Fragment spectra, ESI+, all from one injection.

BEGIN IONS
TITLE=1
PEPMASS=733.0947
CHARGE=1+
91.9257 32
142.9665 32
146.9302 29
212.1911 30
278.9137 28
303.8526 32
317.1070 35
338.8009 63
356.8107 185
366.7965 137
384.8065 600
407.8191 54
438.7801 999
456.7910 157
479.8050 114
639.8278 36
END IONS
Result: Unassigned. Retention time: 429 s.

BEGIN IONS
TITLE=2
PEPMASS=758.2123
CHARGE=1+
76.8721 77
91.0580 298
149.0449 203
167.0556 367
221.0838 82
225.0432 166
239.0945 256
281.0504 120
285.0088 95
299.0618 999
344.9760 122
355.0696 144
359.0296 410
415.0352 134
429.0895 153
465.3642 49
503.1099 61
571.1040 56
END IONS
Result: Unknown. Retention time: 437 s.

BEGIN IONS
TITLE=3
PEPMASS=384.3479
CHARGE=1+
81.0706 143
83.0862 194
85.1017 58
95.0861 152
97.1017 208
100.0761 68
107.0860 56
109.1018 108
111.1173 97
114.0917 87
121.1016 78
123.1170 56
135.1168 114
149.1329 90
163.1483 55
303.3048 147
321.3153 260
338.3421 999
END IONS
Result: C23H46NO3+; most likely C23H45NO3 as [M+H]+. No structure assigned. Retention time: 437 s.
Peaks:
  338.3421 C22H44NO+ (loss of CH2O2)
  321.3153 C22H41O+ (loss of CH5NO2)
  303.3048 C22H39+ (loss of CH7NO3)
  163.1483 C12H19+
  149.1329 C11H17+
  135.1168 C10H15+
  123.1170 C9H15+
  121.1016 C9H13+
  114.0917 C6H12NO+
  111.1173 C8H15+
  109.1018 C8H13+
  107.0860 C8H11+
  100.0761 C5H10NO+
  97.1017 C7H13+
  95.0861 C7H11+
  85.1017 C6H13+
  83.0862 C6H11+
  81.0706 C6H9+
Possible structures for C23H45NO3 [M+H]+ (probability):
  23-amino-23-oxotricosanoic acid, NC(=O)CCCCCCCCCCCCCCCCCCCCCC(=O)O (0.14)
  other (0.86)

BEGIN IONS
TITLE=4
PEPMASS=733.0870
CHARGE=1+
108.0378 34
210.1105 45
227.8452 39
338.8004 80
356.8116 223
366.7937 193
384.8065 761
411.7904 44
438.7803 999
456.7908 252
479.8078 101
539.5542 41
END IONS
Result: No annotation. Retention time: 437 s.

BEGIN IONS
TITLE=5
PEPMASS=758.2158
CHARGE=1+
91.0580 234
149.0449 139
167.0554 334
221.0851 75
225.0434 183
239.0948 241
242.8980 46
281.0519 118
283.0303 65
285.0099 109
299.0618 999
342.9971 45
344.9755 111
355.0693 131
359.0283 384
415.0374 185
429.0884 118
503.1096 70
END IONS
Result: Not annotated. Retention time: 438 s.

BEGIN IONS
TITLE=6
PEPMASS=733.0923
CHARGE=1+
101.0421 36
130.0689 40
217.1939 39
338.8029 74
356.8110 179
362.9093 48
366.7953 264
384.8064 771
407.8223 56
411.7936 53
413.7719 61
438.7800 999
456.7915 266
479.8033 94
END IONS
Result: No confident match or formula. Retention time: 442 s.

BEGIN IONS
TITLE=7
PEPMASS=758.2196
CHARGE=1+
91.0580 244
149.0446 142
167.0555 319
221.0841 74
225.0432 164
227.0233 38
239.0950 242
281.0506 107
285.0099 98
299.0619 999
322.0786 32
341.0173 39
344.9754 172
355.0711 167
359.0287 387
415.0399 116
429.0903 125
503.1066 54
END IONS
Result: No annotation. Retention time: 444 s.

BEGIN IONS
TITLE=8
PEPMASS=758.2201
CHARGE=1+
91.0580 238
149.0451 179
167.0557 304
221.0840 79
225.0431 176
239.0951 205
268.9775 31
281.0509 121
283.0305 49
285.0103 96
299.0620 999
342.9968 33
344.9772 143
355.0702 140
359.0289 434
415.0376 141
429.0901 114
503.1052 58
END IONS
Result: Not annotated. Retention time: 451 s.

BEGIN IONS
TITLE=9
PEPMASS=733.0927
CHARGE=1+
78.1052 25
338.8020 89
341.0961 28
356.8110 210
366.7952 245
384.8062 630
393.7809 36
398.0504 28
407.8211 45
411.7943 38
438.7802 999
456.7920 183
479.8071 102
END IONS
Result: No confident match or formula. Retention time: 454 s.

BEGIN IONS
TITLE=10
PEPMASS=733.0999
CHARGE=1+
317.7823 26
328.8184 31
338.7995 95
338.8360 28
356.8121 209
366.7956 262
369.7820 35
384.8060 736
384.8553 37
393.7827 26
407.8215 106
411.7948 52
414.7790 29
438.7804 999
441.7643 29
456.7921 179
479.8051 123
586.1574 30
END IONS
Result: No annotation. Retention time: 455 s.

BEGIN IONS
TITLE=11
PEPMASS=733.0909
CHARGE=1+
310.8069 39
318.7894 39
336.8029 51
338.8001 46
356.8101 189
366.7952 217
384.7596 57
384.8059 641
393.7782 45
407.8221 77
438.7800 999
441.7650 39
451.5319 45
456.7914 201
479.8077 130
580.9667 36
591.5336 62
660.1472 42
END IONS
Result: Unknown. Retention time: 457 s.

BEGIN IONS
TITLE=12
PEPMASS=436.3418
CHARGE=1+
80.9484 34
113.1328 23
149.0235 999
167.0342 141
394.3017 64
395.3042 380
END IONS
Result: Composition C26H46NO4+; not identified further. Likely class: Benzene and substituted derivatives. Retention time: 458 s.
Peaks:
  395.3042 C23H41NO4+•
  167.0342 C8H7O4+
  149.0235 C8H5O3+

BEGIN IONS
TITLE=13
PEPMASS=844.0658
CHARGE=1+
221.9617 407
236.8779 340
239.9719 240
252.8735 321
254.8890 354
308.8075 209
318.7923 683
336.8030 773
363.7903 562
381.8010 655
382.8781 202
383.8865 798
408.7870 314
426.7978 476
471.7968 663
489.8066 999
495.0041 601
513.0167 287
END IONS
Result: Unknown. Retention time: 459 s.

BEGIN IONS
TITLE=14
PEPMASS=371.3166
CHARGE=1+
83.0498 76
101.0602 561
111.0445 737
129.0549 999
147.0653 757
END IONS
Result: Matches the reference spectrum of Di(2-ethylhexyl) adipate. Formula C22H42O4, ion [M+H]+, structure CCCCC(CC)COC(=O)CCCCC(=O)OCC(CC)CCCC. Retention time: 459 s.
Peaks:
  147.0653 C6H11O4+
  129.0549 C6H9O3+
  111.0445 C6H7O2+
  101.0602 C5H9O2+
  83.0498 C5H7O+

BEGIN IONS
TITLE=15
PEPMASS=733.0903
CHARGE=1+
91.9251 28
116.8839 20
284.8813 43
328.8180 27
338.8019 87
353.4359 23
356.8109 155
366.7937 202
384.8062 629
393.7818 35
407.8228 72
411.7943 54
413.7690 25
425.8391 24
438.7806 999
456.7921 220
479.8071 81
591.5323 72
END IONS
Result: Not annotated. Retention time: 463 s.

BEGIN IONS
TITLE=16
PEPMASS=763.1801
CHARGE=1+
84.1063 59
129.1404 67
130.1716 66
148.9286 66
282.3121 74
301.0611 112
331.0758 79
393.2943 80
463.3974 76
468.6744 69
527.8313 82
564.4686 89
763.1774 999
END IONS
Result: Not annotated. Retention time: 465 s.

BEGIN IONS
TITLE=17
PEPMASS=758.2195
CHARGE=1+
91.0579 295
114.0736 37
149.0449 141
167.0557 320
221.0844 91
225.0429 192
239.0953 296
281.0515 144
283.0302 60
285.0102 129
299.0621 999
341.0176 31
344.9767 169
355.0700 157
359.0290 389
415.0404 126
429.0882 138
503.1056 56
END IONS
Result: No confident match or formula. Retention time: 465 s.

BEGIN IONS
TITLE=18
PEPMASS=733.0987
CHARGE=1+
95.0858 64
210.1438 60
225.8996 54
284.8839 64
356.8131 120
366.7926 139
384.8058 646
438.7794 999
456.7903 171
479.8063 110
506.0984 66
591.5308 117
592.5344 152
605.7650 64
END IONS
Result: No annotation. Retention time: 469 s.

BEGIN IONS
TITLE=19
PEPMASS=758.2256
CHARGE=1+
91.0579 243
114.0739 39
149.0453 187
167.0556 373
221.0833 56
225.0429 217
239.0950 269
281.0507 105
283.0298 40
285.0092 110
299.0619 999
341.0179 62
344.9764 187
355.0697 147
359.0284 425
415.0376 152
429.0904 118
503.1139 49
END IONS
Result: Not annotated. Retention time: 471 s.

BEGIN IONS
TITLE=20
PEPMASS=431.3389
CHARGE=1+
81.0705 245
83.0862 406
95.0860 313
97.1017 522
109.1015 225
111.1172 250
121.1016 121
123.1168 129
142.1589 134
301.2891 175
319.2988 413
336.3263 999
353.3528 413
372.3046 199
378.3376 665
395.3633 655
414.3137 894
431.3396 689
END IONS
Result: Ion C25H43N4O2+; neutral C25H42N4O2, RDBE 7; structure open. Retention time: 475 s.
Peaks:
  431.3396 C25H43N4O2+ (precursor)
  414.3137 C25H40N3O2+ (loss of NH3)
  378.3376 C22H42N4O+•
  336.3263 C22H42NO+ (loss of C3HN3O)
  301.2891 C22H37+ (loss of C3H6N4O2)
  142.1589 C9H20N+
  123.1168 C9H15+
  121.1016 C9H13+
  111.1172 C8H15+
  109.1015 C8H13+
  97.1017 C7H13+
  95.0860 C7H11+
  83.0862 C6H11+
  81.0705 C6H9+

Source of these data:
MS platform: Q Exactive
Preparation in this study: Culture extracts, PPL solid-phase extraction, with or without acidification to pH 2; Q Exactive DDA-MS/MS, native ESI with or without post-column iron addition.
Run type: medium control
Medium: iron-free medium
Method: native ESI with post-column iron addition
Extract: PPL SPE, acidified to pH 2
Dataset: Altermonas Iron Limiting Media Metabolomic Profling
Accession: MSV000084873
